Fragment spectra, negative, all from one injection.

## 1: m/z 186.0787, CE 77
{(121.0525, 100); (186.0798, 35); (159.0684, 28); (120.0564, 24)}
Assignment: Ion C9H8N5-, likely [M-H]- of C9H9N5; structure open. tR 3 s.
Fragment ions: m/z 186.0798 C9H8N5- (precursor); m/z 159.0684 C8H7N4- (HCN lost); m/z 121.0525 C5H5N4- (C4H3N lost); m/z 120.0564 C6H6N3- (C3H2N2 lost)

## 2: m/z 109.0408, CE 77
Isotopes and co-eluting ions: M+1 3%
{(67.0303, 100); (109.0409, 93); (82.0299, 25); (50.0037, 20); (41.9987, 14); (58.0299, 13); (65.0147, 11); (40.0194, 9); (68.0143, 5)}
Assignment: Ion C5H5N2O-, likely [M-H]- of C5H6N2O; structure open. tR 2 s.
Structure candidates for C5H6N2O [M-H]-, most likely first: N-[(Z)-2-cyanoethenyl]acetamide, CC(=O)NC=CC#N, p=0.31; N-(1-cyanoethenyl)acetamide, C=C(C#N)NC(C)=O, p=0.08; something else, p=0.61
Fragment ions: m/z 109.0409 C5H5N2O- (precursor); m/z 82.0299 C4H4NO- (HCN lost); m/z 68.0143 C3H2NO- (C2H3N lost); m/z 67.0303 C3H3N2- (C2H2O lost); m/z 65.0147 C3HN2- (C2H4O lost); m/z 50.0037 C3N- (C2H5NO lost); m/z 41.9987 CNO- (C4H5N lost); m/z 40.0194 C2H2N- (C3H3NO lost)

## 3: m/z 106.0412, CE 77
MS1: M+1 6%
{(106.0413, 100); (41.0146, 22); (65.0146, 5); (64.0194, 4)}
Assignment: Ion C5H4N3-, likely [M-H]- of C5H5N3; structure open. tR 1 s.
Structure candidates for C5H5N3 [M-H]-, most likely first: 5-ethynyl-1H-imidazol-2-amine, C#Cc1cnc(N)[nH]1, p=0.11; CC(CC#N)=NC#N (in silico), p=0.04; something else, p=0.85
Fragment ions: m/z 106.0413 C5H4N3- (precursor); m/z 65.0146 C3HN2- (C2H3N lost); m/z 64.0194 C4H2N- (CH2N2 lost)

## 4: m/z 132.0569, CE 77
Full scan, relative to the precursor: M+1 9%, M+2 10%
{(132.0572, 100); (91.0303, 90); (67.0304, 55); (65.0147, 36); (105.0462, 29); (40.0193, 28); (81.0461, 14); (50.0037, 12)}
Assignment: The ion is C7H6N3-. tR 4 s.
Fragment ions: m/z 132.0572 C7H6N3- (precursor); m/z 105.0462 C6H5N2- (HCN lost); m/z 91.0303 C5H3N2- (C2H3N lost); m/z 67.0304 C3H3N2- (C4H3N lost); m/z 65.0147 C3HN2- (C4H5N lost); m/z 50.0037 C3N- (C4H6N2 lost); m/z 40.0193 C2H2N- (C5H4N2 lost)

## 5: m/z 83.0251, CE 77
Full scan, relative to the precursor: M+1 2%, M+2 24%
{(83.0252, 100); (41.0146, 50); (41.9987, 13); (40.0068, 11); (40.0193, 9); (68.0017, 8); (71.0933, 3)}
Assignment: Ion C3H3N2O-, likely [M-H]- of C3H4N2O; structure open. tR 2 s.
Structure candidates for C3H4N2O [M-H]-, most likely first: N-cyanoacetamide, CC(=O)NC#N, p=0.25; something else, p=0.75
Fragment ions: m/z 83.0252 C3H3N2O- (precursor); m/z 68.0017 C2N2O-•; m/z 41.9987 CNO- (C2H3N lost); m/z 40.0193 C2H2N- (HNCO lost)

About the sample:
Source: Escherichia coli
Instrument: Thermo Orbitrap Exploris 240
Run details: strain: clinical isolate; treatment: untreated growth control; material: bacterial cell pellet; time: 4 h
Data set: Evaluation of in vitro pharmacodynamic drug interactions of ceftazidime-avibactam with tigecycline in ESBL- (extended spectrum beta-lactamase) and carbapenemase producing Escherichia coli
